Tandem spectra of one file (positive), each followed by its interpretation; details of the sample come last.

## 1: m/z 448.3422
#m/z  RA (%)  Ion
93.0701  91  C7H9+
95.0858  99  C7H11+
96.0890  33
105.0701  30  C8H9+
107.0858  69  C8H11+
109.1014  40  C8H13+
119.0858  47  C9H11+
121.1014  82  C9H13+
122.1048  45
133.1012  52  C10H13+
135.1169  37  C10H15+
144.1019  100  C7H14NO2+
147.1169  50  C11H15+
448.3407  34  C27H46NO4+ precursor
Which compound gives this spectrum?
The ion is C27H46NO4+. It comes off at 929 s.

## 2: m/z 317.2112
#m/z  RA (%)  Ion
101.0602  11  C5H9O2+
111.0442  29  C6H7O2+
117.0704  10  C9H9+
121.0649  12  C8H9O+
169.1007  11  C13H13+
173.1326  13  C13H17+
181.0854  15  C10H13O3+
187.1485  14  C14H19+
189.1631  13  C14H21+
215.1431  28  C15H19O+
253.1959  18  C19H25+ loss of CH2O2 + H2O
281.1905  14  C20H25O+ loss of 2 H2O
299.2003  51  C20H27O2+ loss of H2O
317.2123  100  C20H29O3+ precursor
Identity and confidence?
The ion is C20H29O3+. It comes off at 247 s.

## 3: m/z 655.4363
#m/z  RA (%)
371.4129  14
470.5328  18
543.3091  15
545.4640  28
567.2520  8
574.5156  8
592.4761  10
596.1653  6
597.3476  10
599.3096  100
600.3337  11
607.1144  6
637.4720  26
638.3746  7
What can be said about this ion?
No annotation. It comes off at 701 s.

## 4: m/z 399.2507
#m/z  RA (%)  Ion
98.9842  44
101.0598  8
101.0961  30
111.0441  10
124.9997  16  C2H6O4P+
129.0545  5
143.0102  49  C2H8O5P+
199.0727  100  C6H16O5P+
243.0990  4  C8H20O6P+
296.2938  3
299.1617  7  C12H28O6P+
What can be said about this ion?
C18H39O7P, [M+H]+: Tri(butoxyethyl)phosphate or an isomer (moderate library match). CCCCOCCOP(=O)(OCCOCCCC)OCCOCCCC. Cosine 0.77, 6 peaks. It comes off at 717 s.

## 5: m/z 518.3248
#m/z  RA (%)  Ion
104.1071  51  C5H14NO+
184.0733  100  C5H15NO4P+
500.3139  8  C26H47NO6P+ loss of H2O
518.3246  13  C26H49NO7P+ precursor
Identity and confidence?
Fragments are those of a lysophosphatidylcholine. Mass fits LPC 18:3, C26H48NO7P, as [M+H]+. It comes off at 781 s.

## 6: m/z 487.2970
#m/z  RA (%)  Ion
319.1098  20  C17H20O4P+
375.1725  100  C21H28O4P+
431.2348  13  C25H36O4P+ loss of C4H8
What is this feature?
Likely formula C29H43O4P ([M+H]+, ion C29H44O4P+). Class: Organic phosphoric acids and derivatives. It comes off at 735 s.
Chance of each structure for C29H43O4P [M+H]+: CC(C)(C)c1cc2c(c(C(C)(C)C)c1)OP(=O)(O)Oc1c(cc(C(C)(C)C)cc1C(C)(C)C)C2, p=0.45 | CC(C)(C)c1ccc2c(C(C)(C)C)c1Cc1c(C(C)(C)C)ccc(c1C(C)(C)C)OP(=O)(O)O2, p=0.04 | COP1(=O)Oc2c(cc(C(C)(C)C)cc2C(C)(C)C)-c2cc(C(C)(C)C)cc(C(C)(C)C)c2O1, p=0.04 | CC(C)(C)c1cc2c(c(C(C)(C)C)c1)Cc1c(cc(C(C)(C)C)cc1C(C)(C)C)OP(=O)(O)O2, p=0.04 | something else, p=0.43

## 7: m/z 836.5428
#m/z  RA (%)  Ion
91.0543  13  C7H7+
93.0702  8  C7H9+
95.0857  17  C7H11+
105.0697  10  C8H9+
109.1012  11  C8H13+
117.0700  8  C9H9+
119.0857  9  C9H11+
131.0854  10  C10H11+
145.1010  7  C11H13+
184.0729  8
207.9979  26
341.3051  19  C21H41O3+
385.2725  7
651.5340  100
Which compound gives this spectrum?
[M+H]+ of PS 40:6, C46H78NO10P (rule-based lipid annotation). Sum composition; the individual chains are not resolved. It comes off at 919 s.

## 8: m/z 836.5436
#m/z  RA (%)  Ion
91.0543  7  C7H7+
93.0700  7  C7H9+
95.0857  11  C7H11+
105.0700  6  C8H9+
109.1013  9  C8H13+
117.0700  6  C9H9+
119.0855  8  C9H11+
131.0854  11  C10H11+
145.1008  6  C11H13+
159.1168  6  C12H15+
207.9980  15
341.3051  19  C21H41O3+
385.2733  6
651.5345  100
Best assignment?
Level 3: PS 40:6 | C46H78NO10P | [M+H]+. Only the total of carbons and double bonds is known. It comes off at 469 s.

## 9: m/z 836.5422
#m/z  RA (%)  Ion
91.0545  10  C7H7+
93.0702  9  C7H9+
95.0858  13  C7H11+
105.0699  7  C8H9+
107.0857  5  C8H11+
109.1014  8  C8H13+
117.0702  6  C9H9+
119.0859  8  C9H11+
131.0858  8  C10H11+
145.1008  6  C11H13+
207.9983  16
341.3047  19  C21H41O3+
385.2717  5  C18H42O6P+
651.5348  100
Annotation?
PS 40:6, C46H78NO10P, [M+H]+; phosphatidylserine by its class-specific fragments. It comes off at 532 s.

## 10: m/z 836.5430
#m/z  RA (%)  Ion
91.0543  9  C7H7+
93.0701  7  C7H9+
95.0856  14  C7H11+
105.0698  7  C8H9+
109.1012  9  C8H13+
117.0699  8  C9H9+
119.0854  7  C9H11+
131.0856  10  C10H11+
133.1013  7  C10H13+
145.1012  7  C11H13+
207.9976  16
341.3051  19  C21H41O3+
385.2741  7  C25H37O3+
651.5342  100
Annotation?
PS 40:6, C46H78NO10P, [M+H]+; phosphatidylserine by its class-specific fragments. It comes off at 593 s.

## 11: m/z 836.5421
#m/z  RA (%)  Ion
91.0543  11  C7H7+
95.0857  17  C7H11+
97.1013  6  C7H13+
105.0699  9  C8H9+
109.1015  10  C8H13+
117.0700  9  C9H9+
119.0853  11  C9H11+
131.0858  8  C10H11+
133.1013  8  C10H13+
145.1013  6  C11H13+
207.9979  21
341.3052  19  C21H41O3+
385.2752  7  C25H37O3+
651.5346  100
Annotation?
[M+H]+ of PS 40:6, C46H78NO10P (rule-based lipid annotation). It comes off at 727 s.

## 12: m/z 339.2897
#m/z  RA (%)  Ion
93.0700  8  C7H9+
95.0857  27  C7H11+
97.1014  20  C7H13+
107.0856  8  C8H11+
109.1013  20  C8H13+
111.0806  5  C7H11O+
111.1169  8  C8H15+
121.1013  26  C9H13+
123.1167  7  C9H15+
135.1169  20  C10H15+
149.1324  11  C11H17+
163.1479  5  C12H19+
247.2417  6  C18H31+ loss of C3H8O3
339.2897  100  C21H39O3+ precursor
What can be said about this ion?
The ion is C21H39O3+. It comes off at 881 s.

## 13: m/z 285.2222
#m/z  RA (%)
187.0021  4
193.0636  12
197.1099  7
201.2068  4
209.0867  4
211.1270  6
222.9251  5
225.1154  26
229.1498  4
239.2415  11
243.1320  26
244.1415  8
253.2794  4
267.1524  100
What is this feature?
Not annotated. It comes off at 703 s.

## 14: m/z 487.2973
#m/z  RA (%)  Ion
319.1096  19  C17H20O4P+
375.1722  100  C21H28O4P+
431.2346  12  C25H36O4P+ loss of C4H8
Which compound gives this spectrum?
Likely formula C29H43O4P ([M+H]+, ion C29H44O4P+). It comes off at 807 s.
Chance of each structure for C29H43O4P [M+H]+: CC(C)(C)c1cc2c(c(C(C)(C)C)c1)OP(=O)(O)Oc1c(cc(C(C)(C)C)cc1C(C)(C)C)C2, p=0.33 | CC(C)(C)c1ccc2c(C(C)(C)C)c1Cc1c(C(C)(C)C)ccc(c1C(C)(C)C)OP(=O)(O)O2, p=0.04 | COP1(=O)Oc2c(cc(C(C)(C)C)cc2C(C)(C)C)-c2cc(C(C)(C)C)cc(C(C)(C)C)c2O1, p=0.04 | CC(C)(C)c1cc2c(c(C(C)(C)C)c1)Cc1c(cc(C(C)(C)C)cc1C(C)(C)C)OP(=O)(O)O2, p=0.04 | something else, p=0.55

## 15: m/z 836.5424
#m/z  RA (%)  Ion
91.0544  74  C7H7+
93.0701  59  C7H9+
95.0857  100  C7H11+
97.1012  29  C7H13+
105.0700  53  C8H9+
109.1013  60  C8H13+
117.0699  50  C9H9+
119.0856  61  C9H11+
120.9661  32
131.0855  63  C10H11+
145.1014  31  C11H13+
207.9981  85
341.3050  76  C21H41O3+
651.5377  50
Identity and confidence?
Lipid: PS 40:6 (C46H78NO10P, [M+H]+). It comes off at 856 s.

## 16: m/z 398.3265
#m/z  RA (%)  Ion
95.0857  3  C7H11+
97.1013  3  C7H13+
121.1014  4  C9H13+
123.1171  3  C9H15+
135.1170  5  C10H15+
144.1020  15  C7H14NO2+
149.1324  4  C11H17+
163.1483  3  C12H19+
219.2106  7  C16H27+
237.2213  10  C16H29O+
255.1589  3  C14H23O4+
283.1911  3  C16H27O4+
339.2533  15  C20H35O4+ loss of C3H9N
398.3268  100  C23H44NO4+ precursor
Identity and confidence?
The ion is C23H44NO4+. Class: Fatty Acyls. It comes off at 864 s.

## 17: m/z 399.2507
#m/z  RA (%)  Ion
98.9842  13
101.0598  7
101.0961  16
111.0440  19
125.0001  6  C2H6O4P+
129.0543  10
143.0103  26  C2H8O5P+
199.0728  100  C6H16O5P+
243.0993  5  C8H20O6P+
299.1618  17  C12H28O6P+
Which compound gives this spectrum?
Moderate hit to Tri(butoxyethyl)phosphate, C(CC)COCCOP(=O)(OCCOCCCC)OCCOCCCC; C18H39O7P as [M+H]+. The formula is firmer than the structure. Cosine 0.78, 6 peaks. It comes off at 463 s.

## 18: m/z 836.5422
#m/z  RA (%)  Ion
91.0545  12  C7H7+
93.0701  7  C7H9+
95.0858  11  C7H11+
105.0701  6  C8H9+
109.1014  9  C8H13+
117.0702  7  C9H9+
119.0858  10  C9H11+
131.0857  10  C10H11+
145.1011  7  C11H13+
207.9982  13
341.3055  20  C21H41O3+
354.3009  6  C21H40NO3+
385.2757  7  C25H37O3+
651.5350  100
Best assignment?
[M+H]+ of PS 40:6, C46H78NO10P (rule-based lipid annotation). It comes off at 405 s.

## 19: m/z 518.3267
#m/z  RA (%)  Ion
104.1070  37  C5H14NO+
184.0732  100  C5H15NO4P+
500.3125  5  C26H47NO6P+ loss of H2O
518.3240  11  C26H49NO7P+ precursor
Best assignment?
Lipid: LPC 18:3 (C26H48NO7P, [M+H]+). It comes off at 443 s.

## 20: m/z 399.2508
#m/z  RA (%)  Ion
98.9842  9  H4O4P+
101.0597  9
101.0962  15  C6H13O+
111.0441  16
124.9994  5  C2H6O4P+
129.0547  9
143.0105  22  C2H8O5P+
199.0728  100  C6H16O5P+
243.1011  5
296.2953  11
299.1620  20  C12H28O6P+
339.2521  5
340.2563  4
Best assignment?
Formula C18H39O7P, ion [M+H]+. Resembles Tri(butoxyethyl)phosphate (C(CC)COCCOP(=O)(OCCOCCCC)OCCOCCCC) but not peak for peak; possibly an isomer. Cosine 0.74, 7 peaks. It comes off at 948 s.

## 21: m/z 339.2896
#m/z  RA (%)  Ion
93.0700  11  C7H9+
95.0856  38  C7H11+
97.1013  31  C7H13+
107.0855  18  C8H11+
109.1013  41  C8H13+
111.0803  12  C7H11O+
111.1171  14  C8H15+
121.1012  43  C9H13+
123.1168  20  C9H15+
135.1168  30  C10H15+
149.1326  21  C11H17+
151.1481  9  C11H19+
163.1481  9  C12H19+
339.2899  100  C21H39O3+ precursor
Identity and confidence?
The ion is C21H39O3+. It comes off at 799 s.

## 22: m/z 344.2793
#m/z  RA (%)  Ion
95.0855  5  C7H11+
109.1013  6  C8H13+
123.1169  1
144.1017  11  C7H14NO2+
183.1742  12  C12H23O+
185.1006  1
201.1849  2  C12H25O2+
241.2360  1
285.2061  36  C16H29O4+ loss of C3H9N
344.2794  100  C19H38NO4+ precursor
What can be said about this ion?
The ion is C19H38NO4+. Class: Fatty Acyls. It comes off at 529 s.

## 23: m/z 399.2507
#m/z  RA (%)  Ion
98.9842  17
101.0599  4
101.0962  21
111.0441  6
124.9998  9  C2H6O4P+
129.0547  4
143.0104  29  C2H8O5P+
199.0728  100  C6H16O5P+
243.0988  4  C8H20O6P+
299.1619  16  C12H28O6P+
What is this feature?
Formula C18H39O7P, ion [M+H]+. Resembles Tri(butoxyethyl)phosphate (CCCCOCCOP(=O)(OCCOCCCC)OCCOCCCC) but not peak for peak; possibly an isomer. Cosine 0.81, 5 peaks. It comes off at 647 s.

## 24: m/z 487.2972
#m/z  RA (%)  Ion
319.1095  19  C17H20O4P+
375.1722  100  C21H28O4P+
431.2343  12  C25H36O4P+ loss of C4H8
Annotation?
Likely formula C29H43O4P ([M+H]+, ion C29H44O4P+). It comes off at 672 s.
Chance of each structure for C29H43O4P [M+H]+: CC(C)(C)c1cc2c(c(C(C)(C)C)c1)OP(=O)(O)Oc1c(cc(C(C)(C)C)cc1C(C)(C)C)C2, p=0.45 | CC(C)(C)c1ccc2c(C(C)(C)C)c1Cc1c(C(C)(C)C)ccc(c1C(C)(C)C)OP(=O)(O)O2, p=0.04 | COP1(=O)Oc2c(cc(C(C)(C)C)cc2C(C)(C)C)-c2cc(C(C)(C)C)cc(C(C)(C)C)c2O1, p=0.04 | CC(C)(C)c1cc2c(c(C(C)(C)C)c1)Cc1c(cc(C(C)(C)C)cc1C(C)(C)C)OP(=O)(O)O2, p=0.04 | something else, p=0.43

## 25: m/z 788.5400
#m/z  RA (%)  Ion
101.0597  3
184.0732  27
341.3060  4  C21H41O3+
603.5341  100  C39H71O4+
What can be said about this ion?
phosphatidylserine; PS 36:2; C42H78NO10P; [M+H]+. It comes off at 663 s.

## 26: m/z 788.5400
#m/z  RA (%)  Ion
95.0855  19  C7H11+
97.1012  8  C7H13+
104.1070  4
107.0862  6  C8H11+
109.1012  13  C8H13+
143.9021  4
184.0732  100
263.2364  6  C18H31O+
305.3151  5
334.0761  4
501.8268  5
560.2066  4
603.5336  91  C39H71O4+
690.4904  5
What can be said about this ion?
[M+H]+ of PS 36:2, C42H78NO10P (rule-based lipid annotation). It comes off at 897 s.

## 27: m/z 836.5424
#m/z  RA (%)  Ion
91.0544  13  C7H7+
93.0701  9  C7H9+
95.0857  18  C7H11+
105.0701  11  C8H9+
109.1013  13  C8H13+
117.0700  9  C9H9+
119.0856  9  C9H11+
131.0854  14  C10H11+
133.1011  8  C10H13+
145.1010  10  C11H13+
207.9978  22
341.3048  24  C21H41O3+
385.2744  7  C25H37O3+
651.5343  100
What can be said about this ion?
Level 3: PS 40:6 | C46H78NO10P | [M+H]+. Only the total of carbons and double bonds is known. It comes off at 656 s.

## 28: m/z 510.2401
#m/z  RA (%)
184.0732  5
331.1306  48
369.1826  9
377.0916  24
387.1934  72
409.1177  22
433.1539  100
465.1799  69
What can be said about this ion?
Not annotated. It comes off at 482 s.

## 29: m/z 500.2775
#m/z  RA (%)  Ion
93.0702  9  C7H9+
105.0701  10  C8H9+
117.0701  11  C9H9+
121.1012  10  C9H13+
129.0547  15  C6H9O3+
131.0859  16  C10H11+
145.1014  12  C11H13+
159.1160  11  C12H15+
201.1636  22  C15H21+
243.2104  20  C18H27+
267.2106  26  C20H27+
285.2217  34  C20H29O+
328.2628  10  C22H34NO+
359.2582  100  C23H35O3+
What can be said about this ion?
Lipid: LPE 20:5 (C25H42NO7P, [M+H]+). It comes off at 472 s.

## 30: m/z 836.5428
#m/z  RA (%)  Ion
91.0543  12  C7H7+
93.0700  11  C7H9+
95.0857  16  C7H11+
97.1016  7  C7H13+
105.0701  8  C8H9+
109.1014  11  C8H13+
117.0700  8  C9H9+
119.0857  13  C9H11+
131.0856  14  C10H11+
133.1013  7  C10H13+
145.1015  8  C11H13+
207.9979  28
341.3049  23  C21H41O3+
651.5343  100
Which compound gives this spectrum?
Level 3: PS 40:6 | C46H78NO10P | [M+H]+. It comes off at 788 s.

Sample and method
Source: Mus musculus
Mass spectrometer: LTQ Orbitrap Velos
Study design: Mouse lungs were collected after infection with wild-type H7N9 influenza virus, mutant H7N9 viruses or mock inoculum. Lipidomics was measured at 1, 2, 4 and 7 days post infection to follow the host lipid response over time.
Material: lung
Time: 1 days
Method: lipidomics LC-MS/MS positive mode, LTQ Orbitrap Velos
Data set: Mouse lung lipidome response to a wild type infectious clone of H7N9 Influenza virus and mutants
Keywords: omics, lipidomics, H7N9
